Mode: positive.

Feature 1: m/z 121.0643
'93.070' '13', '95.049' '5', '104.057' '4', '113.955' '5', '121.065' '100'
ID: Composition C8H9O+; not identified further. May be an in-source fragment. (p = 0.92). tR 0.5 min.
Fragment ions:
- 93.070 = C7H9+
- 95.049 = C6H7O+
- 121.065 = precursor

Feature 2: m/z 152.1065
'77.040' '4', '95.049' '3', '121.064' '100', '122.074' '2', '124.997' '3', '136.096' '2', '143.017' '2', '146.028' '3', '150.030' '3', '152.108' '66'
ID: Composition C9H14NO+; not identified further. (p = 0.98). tR 0.5 min.
Fragment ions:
- 121.064 = C8H9O+
- 152.108 = precursor

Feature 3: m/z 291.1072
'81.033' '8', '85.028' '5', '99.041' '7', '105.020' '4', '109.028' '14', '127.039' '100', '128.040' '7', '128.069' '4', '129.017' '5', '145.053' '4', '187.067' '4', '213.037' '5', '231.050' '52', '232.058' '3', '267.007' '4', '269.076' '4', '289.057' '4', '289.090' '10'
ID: Composition C12H19O8+; not identified further. (p = 1.00). tR 1.5 min.
Fragment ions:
- 81.033 = C5H5O+
- 85.028 = C4H5O2+
- 109.028 = C6H5O2+
- 127.039 = C6H7O3+
- 129.017 = C5H5O4+
- 231.050 = C9H11O7+
Chance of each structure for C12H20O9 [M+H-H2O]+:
- CC(C)OC1OC(COC(=O)CC(=O)O)C(O)C(O)C1O (in silico): 0.18
- none of these: 0.82

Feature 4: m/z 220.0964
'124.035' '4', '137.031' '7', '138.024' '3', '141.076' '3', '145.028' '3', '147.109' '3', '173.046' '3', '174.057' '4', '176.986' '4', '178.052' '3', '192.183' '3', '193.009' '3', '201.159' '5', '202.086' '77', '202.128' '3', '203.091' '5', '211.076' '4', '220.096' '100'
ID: Composition C12H14NO3+; not identified further. (p = 0.96). tR 1.5 min.
Fragment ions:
- 202.086 = C12H12NO2+
- 220.096 = precursor

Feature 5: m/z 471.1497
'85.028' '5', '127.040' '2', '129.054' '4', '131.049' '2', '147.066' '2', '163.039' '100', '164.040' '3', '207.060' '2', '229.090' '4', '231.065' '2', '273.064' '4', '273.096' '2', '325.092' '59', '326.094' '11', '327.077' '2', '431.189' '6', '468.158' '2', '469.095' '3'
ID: Ion C21H27O12+, likely [M+H]+ of C21H26O12; structure open. (p = 0.95). tR 1.7 min.
Fragment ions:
- 85.028 = C4H5O2+
- 163.039 = C9H7O3+
- 325.092 = C15H17O8+
Chance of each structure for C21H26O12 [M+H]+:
- CC1OC(OCC2OC(Oc3ccc4ccc(=O)oc4c3)C(O)C(O)C2O)C(O)C(O)C1O: 0.43
- CC1OC(OC2C(Oc3ccc4ccc(=O)oc4c3)OC(CO)C(O)C2O)C(O)C(O)C1O: 0.06
- none of these: 0.51

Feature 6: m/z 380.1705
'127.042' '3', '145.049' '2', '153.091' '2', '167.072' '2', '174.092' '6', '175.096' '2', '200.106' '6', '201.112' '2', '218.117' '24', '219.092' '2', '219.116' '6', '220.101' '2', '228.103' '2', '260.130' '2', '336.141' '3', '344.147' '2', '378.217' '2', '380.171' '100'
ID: Ion C19H26NO7+, likely [M+H]+ of C19H25NO7; structure open. (p = 0.90). tR 1.7 min.
Fragment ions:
- 127.042 = C9H5N+•
- 145.049 = C6H9O4+
- 153.091 = C9H13O2+
- 174.092 = C11H12NO+
- 200.106 = C13H14NO+
- 218.117 = C13H16NO2+
- 219.116 = C17H15+
- 380.171 = precursor

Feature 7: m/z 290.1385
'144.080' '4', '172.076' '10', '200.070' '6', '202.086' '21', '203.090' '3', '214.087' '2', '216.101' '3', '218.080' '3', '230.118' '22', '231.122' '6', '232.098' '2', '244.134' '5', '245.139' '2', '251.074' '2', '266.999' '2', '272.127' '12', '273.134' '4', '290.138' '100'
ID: Ion C16H20NO4+, likely [M+H]+ of C16H19NO4; structure open. Class: Quinolines and derivatives. (p = 0.95). tR 1.7 min.
Fragment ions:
- 144.080 = C10H10N+
- 172.076 = C11H10NO+
- 200.070 = C12H10NO2+
- 202.086 = C12H12NO2+
- 214.087 = C13H12NO2+
- 216.101 = C13H14NO2+
- 218.080 = C12H12NO3+
- 230.118 = C14H16NO2+
- 272.127 = C16H18NO3+
- 290.138 = precursor

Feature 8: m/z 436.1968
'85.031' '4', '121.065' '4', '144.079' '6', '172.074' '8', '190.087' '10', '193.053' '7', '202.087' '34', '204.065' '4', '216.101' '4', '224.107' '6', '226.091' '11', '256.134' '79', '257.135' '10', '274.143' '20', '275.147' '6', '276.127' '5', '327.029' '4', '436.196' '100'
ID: Ion C22H30NO8+, likely [M+H]+ of C22H29NO8; structure open. Class: Quinolines and derivatives. (p = 0.92). tR 1.7 min.
Fragment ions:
- 121.065 = C8H9O+
- 190.087 = C11H12NO2+
- 202.087 = C12H12NO2+
- 204.065 = C11H10NO3+
- 216.101 = C13H14NO2+
- 224.107 = C15H14NO+
- 256.134 = C16H18NO2+
- 274.143 = C16H20NO3+
- 436.196 = precursor

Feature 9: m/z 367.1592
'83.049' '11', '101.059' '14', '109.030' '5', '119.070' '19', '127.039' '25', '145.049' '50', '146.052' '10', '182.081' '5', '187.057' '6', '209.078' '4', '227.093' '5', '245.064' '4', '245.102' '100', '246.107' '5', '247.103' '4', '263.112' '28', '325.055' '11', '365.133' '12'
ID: Ion C15H27O10+, likely [M+H]+ of C15H26O10; structure open. Class: Saccharolipids. (p = 0.94). tR 1.8 min.
Fragment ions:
- 83.049 = C5H7O+
- 101.059 = C5H9O2+
- 119.070 = C5H11O3+
- 127.039 = C6H7O3+
- 145.049 = C6H9O4+
- 245.102 = C11H17O6+
- 263.112 = C11H19O7+

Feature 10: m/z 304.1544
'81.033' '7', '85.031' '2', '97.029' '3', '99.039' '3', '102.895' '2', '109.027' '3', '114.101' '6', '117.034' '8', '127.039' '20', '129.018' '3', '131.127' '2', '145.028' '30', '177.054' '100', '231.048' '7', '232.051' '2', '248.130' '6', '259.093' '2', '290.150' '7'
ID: Composition C17H22NO4+; not identified further. (p = 0.99). tR 1.8 min.
Fragment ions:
- 81.033 = C5H5O+
- 117.034 = C8H5O+
- 127.039 = C6H7O3+
- 145.028 = C9H5O2+
- 177.054 = C10H9O3+

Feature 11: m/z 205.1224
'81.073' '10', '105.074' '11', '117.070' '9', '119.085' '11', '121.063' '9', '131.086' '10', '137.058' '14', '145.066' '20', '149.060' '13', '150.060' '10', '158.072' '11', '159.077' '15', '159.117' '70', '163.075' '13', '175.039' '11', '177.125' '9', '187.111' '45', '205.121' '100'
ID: Composition C13H17O2+; not identified further. (p = 1.00). tR 1.9 min.
Fragment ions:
- 117.070 = C9H9+
- 119.085 = C9H11+
- 131.086 = C10H11+
- 149.060 = C9H9O2+
- 158.072 = C11H10O+•
- 159.117 = C12H15+
- 163.075 = C10H11O2+
- 187.111 = C13H15O+
- 205.121 = precursor

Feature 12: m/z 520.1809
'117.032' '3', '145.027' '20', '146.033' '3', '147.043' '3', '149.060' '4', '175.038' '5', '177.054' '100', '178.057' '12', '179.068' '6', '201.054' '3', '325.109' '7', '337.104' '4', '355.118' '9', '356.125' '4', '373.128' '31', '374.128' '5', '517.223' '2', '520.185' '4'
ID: Composition C25H30NO11+; not identified further. Class: Carboxylic acids and derivatives. (p = 0.97). tR 2.2 min.
Fragment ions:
- 145.027 = C9H5O2+
- 175.038 = C10H7O3+
- 177.054 = C10H9O3+
- 355.118 = C20H19O6+
- 373.128 = C20H21O7+
- 520.185 = precursor

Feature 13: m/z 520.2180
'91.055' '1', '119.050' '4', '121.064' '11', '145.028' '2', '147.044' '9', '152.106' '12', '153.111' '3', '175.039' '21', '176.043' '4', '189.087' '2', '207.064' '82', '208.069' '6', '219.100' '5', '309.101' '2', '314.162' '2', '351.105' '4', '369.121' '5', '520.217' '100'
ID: Ion C26H34NO10+, likely [M+H]+ of C26H33NO10; structure open. Class: Cinnamic acids and derivatives. (p = 0.97). tR 2.2 min.
Fragment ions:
- 121.064 = C8H9O+
- 147.044 = C9H7O2+
- 152.106 = C9H14NO+
- 175.039 = C10H7O3+
- 207.064 = C11H11O4+
- 219.100 = C13H15O3+
- 520.217 = precursor
Chance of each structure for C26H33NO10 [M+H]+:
- CNCCc1ccc(OC2OC(COC(=O)C=Cc3cc(OC)c(O)c(OC)c3)C(O)C(O)C2O)cc1 (in silico): 0.21
- none of these: 0.79

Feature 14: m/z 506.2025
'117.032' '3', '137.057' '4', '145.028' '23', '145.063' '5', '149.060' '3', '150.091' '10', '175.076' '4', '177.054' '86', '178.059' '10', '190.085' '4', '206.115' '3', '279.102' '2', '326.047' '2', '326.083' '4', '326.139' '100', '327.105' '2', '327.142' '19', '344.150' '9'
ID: Ion C25H32NO10+, likely [M+H]+ of C25H31NO10; structure open. Class: Fatty Acyls. (p = 0.98). tR 2.4 min.
Fragment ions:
- 145.028 = C9H5O2+
- 150.091 = C9H12NO+
- 175.076 = C11H11O2+
- 177.054 = C10H9O3+
- 190.085 = C11H12NO2+
- 326.139 = C19H20NO4+

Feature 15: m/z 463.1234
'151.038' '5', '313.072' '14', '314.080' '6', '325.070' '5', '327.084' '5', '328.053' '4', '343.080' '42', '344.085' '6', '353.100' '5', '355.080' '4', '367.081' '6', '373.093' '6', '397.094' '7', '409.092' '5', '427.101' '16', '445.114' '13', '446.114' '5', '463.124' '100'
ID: Composition C22H23O11+; not identified further. Class: Flavonoids. (p = 1.00). tR 2.5 min.
Fragment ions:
- 151.038 = C8H7O3+
- 325.070 = C18H13O6+
- 343.080 = C18H15O7+
- 353.100 = C20H17O6+
- 355.080 = C19H15O7+
- 367.081 = C20H15O7+
- 409.092 = C22H17O8+
- 427.101 = C22H19O9+
- 463.124 = precursor

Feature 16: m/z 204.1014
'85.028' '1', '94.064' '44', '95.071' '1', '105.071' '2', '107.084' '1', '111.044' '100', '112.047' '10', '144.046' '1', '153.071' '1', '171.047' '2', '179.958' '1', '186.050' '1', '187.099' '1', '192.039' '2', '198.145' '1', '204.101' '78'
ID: Composition C12H14NO2+; not identified further. (p = 0.99). tR 2.6 min.
Fragment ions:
- 94.064 = C6H8N+
- 111.044 = C6H7O2+
- 204.101 = precursor
Chance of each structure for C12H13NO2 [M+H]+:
- [5-(anilinomethyl)furan-2-yl]methanol, OCc1ccc(CNc2ccccc2)o1: 0.18
- none of these: 0.82

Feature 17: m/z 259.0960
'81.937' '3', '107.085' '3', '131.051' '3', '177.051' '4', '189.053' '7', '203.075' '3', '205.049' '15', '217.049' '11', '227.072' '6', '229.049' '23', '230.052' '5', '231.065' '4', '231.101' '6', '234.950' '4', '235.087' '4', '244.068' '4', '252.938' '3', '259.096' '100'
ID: Composition C15H15O4+; not identified further. (p = 0.98). tR 2.6 min.
Fragment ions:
- 107.085 = C8H11+
- 205.049 = C11H9O4+
- 217.049 = C12H9O4+
- 229.049 = C13H9O4+
- 231.065 = C13H11O4+
- 231.101 = C14H15O3+
- 259.096 = precursor
Chance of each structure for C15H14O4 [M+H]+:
- Ptaeroxylin, CC1=CCc2c(cc3oc(C)cc(=O)c3c2O)OC1: 0.10
- CC1=CCc2c(cc(O)c3c(=O)cc(C)oc23)OC1: 0.06
- none of these: 0.84

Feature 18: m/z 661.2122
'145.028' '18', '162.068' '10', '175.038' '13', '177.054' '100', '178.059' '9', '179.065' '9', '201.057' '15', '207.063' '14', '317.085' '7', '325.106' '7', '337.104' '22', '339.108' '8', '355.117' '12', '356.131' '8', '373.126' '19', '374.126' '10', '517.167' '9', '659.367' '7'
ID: Composition C32H37O15+; not identified further. (p = 0.93). tR 2.6 min.
Fragment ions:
- 145.028 = C9H5O2+
- 175.038 = C10H7O3+
- 177.054 = C10H9O3+
- 325.106 = C19H17O5+
- 355.117 = C20H19O6+

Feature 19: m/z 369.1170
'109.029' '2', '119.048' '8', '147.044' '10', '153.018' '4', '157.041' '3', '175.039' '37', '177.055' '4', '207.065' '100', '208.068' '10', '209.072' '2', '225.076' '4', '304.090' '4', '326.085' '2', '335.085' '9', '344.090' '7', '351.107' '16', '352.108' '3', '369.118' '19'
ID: Composition C17H21O9+; not identified further. Class: Cinnamic acids and derivatives. (p = 1.00). tR 2.8 min.
Fragment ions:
- 147.044 = C9H7O2+
- 153.018 = C7H5O4+
- 175.039 = C10H7O3+
- 177.055 = C10H9O3+
- 207.065 = C11H11O4+
- 351.107 = C17H19O8+
- 369.118 = precursor

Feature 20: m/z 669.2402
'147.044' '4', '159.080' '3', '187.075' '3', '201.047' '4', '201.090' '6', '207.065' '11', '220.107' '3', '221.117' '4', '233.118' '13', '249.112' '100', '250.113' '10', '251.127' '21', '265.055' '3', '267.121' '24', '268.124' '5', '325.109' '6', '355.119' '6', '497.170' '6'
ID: Ion C31H41O16+, likely [M+H]+ of C31H40O16; structure open. (p = 0.94). tR 2.8 min.
Fragment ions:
- 147.044 = C9H7O2+
- 201.090 = C13H13O2+
- 207.065 = C11H11O4+
- 221.117 = C13H17O3+
- 249.112 = C14H17O4+
- 251.127 = C14H19O4+
Chance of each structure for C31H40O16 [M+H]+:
- COc1cc(C2c3c(cc(OC)c(O)c3OC)CC(CO)C2COC2OC(COC(=O)CC(=O)O)C(O)C(O)C2O)cc(OC)c1O (in silico): 0.16
- COc1cc(C2c3c(cc(OC)c(O)c3OC)CC(COC3OC(COC(=O)CC(=O)O)C(O)C(O)C3O)C2CO)cc(OC)c1O (in silico): 0.04
- none of these: 0.80

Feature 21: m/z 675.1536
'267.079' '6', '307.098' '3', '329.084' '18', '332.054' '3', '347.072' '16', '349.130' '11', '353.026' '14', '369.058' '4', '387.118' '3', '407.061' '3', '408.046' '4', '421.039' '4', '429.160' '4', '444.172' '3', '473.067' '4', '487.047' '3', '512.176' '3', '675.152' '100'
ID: Ion C29H32NaO17+, likely [M+Na]+ of C29H32O17; structure open. (p = 0.97). tR 3.0 min.
Fragment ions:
- 267.079 = C18H12NaO+
- 307.098 = C10H20NaO9+
- 329.084 = C12H18NaO9+
- 347.072 = C15H16NaO8+
- 353.026 = C16H10NaO8+
- 369.058 = C17H14NaO8+
- 407.061 = C18H15O11+
- 408.046 = C19H13NaO9+•
- 421.039 = C18H13O12+
- 473.067 = C20H18NaO12+
- 487.047 = C20H16NaO13+
- 675.152 = precursor
Chance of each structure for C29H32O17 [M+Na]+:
- COc1cc(-c2oc3c(OC)c(O)cc(O)c3c(=O)c2OC2OC(COC(=O)CC(C)(O)CC(=O)O)C(O)C(O)C2O)ccc1O: 0.42
- none of these: 0.58

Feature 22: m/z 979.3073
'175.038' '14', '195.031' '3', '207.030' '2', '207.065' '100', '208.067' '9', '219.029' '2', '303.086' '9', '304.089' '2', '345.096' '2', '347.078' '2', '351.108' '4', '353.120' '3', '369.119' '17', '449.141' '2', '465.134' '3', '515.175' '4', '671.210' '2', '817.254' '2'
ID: Ion C45H55O24+, likely [M+H]+ of C45H54O24; structure open. (p = 0.97). tR 3.1 min.
Fragment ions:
- 175.038 = C10H7O3+
- 207.065 = C11H11O4+
- 303.086 = C16H15O6+
- 351.108 = C17H19O8+
- 369.119 = C17H21O9+
- 515.175 = C23H31O13+

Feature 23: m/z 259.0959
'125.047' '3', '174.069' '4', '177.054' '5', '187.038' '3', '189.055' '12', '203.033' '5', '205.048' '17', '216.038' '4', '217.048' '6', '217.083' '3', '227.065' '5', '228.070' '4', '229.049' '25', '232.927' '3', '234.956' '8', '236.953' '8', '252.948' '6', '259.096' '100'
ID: Composition C15H15O4+; not identified further. (p = 0.98). tR 3.2 min.
Fragment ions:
- 177.054 = C10H9O3+
- 187.038 = C11H7O3+
- 189.055 = C11H9O3+
- 203.033 = C11H7O4+
- 205.048 = C11H9O4+
- 217.048 = C12H9O4+
- 229.049 = C13H9O4+
- 259.096 = precursor

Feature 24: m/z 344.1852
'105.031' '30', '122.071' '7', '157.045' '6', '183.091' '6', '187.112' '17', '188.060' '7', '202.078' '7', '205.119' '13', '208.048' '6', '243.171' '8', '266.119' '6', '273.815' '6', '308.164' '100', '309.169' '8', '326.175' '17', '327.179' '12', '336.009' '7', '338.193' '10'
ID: Composition C20H26NO4+; not identified further. (p = 0.97). tR 3.7 min.
Fragment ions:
- 187.112 = C13H15O+
- 308.164 = C20H22NO2+
- 326.175 = C20H24NO3+

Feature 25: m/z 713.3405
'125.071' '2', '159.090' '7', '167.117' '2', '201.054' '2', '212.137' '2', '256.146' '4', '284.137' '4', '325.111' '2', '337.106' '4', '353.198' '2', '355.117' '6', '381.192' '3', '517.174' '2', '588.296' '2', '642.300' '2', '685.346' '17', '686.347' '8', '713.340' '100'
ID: Ion C37H45N8O7+, likely [M+H]+ of C37H44N8O7; structure open. (p = 0.94). tR 3.9 min.
Fragment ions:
- 125.071 = C6H9N2O+
- 167.117 = C9H15N2O+
- 201.054 = C12H9O3+
- 256.146 = C17H20O2+•
- 337.106 = C20H17O5+
- 355.117 = C20H19O6+
- 381.192 = C21H25N4O3+
- 642.300 = C34H40N7O6+
- 685.346 = C36H45N8O6+
- 713.340 = precursor
Chance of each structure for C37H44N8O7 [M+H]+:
- CC1NC(=O)CNC(=O)CNC(=O)C(Cc2ccccc2)NC(=O)C(Cc2c[nH]c3ccccc23)NC(=O)C2CCCN2C(=O)C2CCCN2C1=O (in silico): 0.21
- none of these: 0.79

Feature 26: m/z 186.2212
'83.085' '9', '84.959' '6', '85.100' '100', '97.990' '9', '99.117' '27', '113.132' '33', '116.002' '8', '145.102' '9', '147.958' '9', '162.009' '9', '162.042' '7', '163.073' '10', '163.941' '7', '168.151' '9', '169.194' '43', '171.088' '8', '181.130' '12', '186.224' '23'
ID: Composition C12H28N+; not identified further. Class: Organonitrogen compounds. (p = 1.00). tR 4.0 min.
Fragment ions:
- 83.085 = C6H11+
- 85.100 = C6H13+
- 99.117 = C7H15+
- 113.132 = C8H17+
- 186.224 = precursor

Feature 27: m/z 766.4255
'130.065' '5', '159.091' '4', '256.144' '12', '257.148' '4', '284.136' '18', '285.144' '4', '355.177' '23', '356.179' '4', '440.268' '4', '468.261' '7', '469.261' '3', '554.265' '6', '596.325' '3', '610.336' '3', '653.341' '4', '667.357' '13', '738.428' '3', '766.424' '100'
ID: Ion C38H56N9O8+, likely [M+H]+ of C38H55N9O8; structure open. Class: Carboxylic acids and derivatives. (p = 0.95). tR 4.3 min.
Fragment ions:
- 130.065 = C9H8N+
- 159.091 = C10H11N2+
- 256.144 = C15H18N3O+
- 284.136 = C12H14N9+
- 285.144 = C13H21N2O5+
- 653.341 = C32H45N8O7+
- 738.428 = C37H56N9O7+
- 766.424 = precursor

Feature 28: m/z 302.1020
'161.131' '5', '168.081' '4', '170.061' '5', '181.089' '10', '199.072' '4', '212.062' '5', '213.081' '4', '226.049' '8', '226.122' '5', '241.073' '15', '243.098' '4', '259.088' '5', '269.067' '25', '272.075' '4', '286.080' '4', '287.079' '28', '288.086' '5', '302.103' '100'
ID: Composition C16H16NO5+; not identified further. (p = 0.96). tR 4.4 min.
Fragment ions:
- 168.081 = C12H10N+
- 181.089 = C13H11N+•
- 241.073 = C14H11NO3+•
- 269.067 = C15H11NO4+•
- 287.079 = C15H13NO5+•
- 302.103 = precursor

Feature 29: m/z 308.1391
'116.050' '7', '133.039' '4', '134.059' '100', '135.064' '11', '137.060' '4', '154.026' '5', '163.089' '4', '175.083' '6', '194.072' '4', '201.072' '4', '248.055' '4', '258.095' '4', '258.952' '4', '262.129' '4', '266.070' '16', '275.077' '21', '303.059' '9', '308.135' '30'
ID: Ion C18H18N3O2+, likely [M+H]+ of C18H17N3O2; structure open. (p = 0.90). tR 4.7 min.
Fragment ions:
- 116.050 = C8H6N+
- 133.039 = C7H5N2O+
- 134.059 = C8H8NO+
Chance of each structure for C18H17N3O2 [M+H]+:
- Anitrazafen, COc1ccc(-c2nnc(C)nc2-c2ccc(OC)cc2)cc1: 0.35
- CNc1ccccc1C(=O)NCC(=O)c1c[nH]c2ccccc12 (in silico): 0.07
- none of these: 0.58

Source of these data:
Source: Citrus sinensis
Acquired on: maXis 4G
Preparation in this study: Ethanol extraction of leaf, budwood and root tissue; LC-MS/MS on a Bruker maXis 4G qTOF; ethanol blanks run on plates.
Study design: Ethanol extracts of sweet orange (Citrus sinensis) trees from Florida orchards were profiled by LC-MS to study citrus greening (HLB). Trees classed as survivors, sick or non-survivors were sampled across groves, rootstocks and scions, in leaf, budwood and root tissue over two years.
Genotype: rootstock Sour Orange
Material: Budwood
Health: Non-Survivor
Disease rating: 1
Strain: Parson Brown scion
Setting: orchard grove
Extract: ethanol
Title: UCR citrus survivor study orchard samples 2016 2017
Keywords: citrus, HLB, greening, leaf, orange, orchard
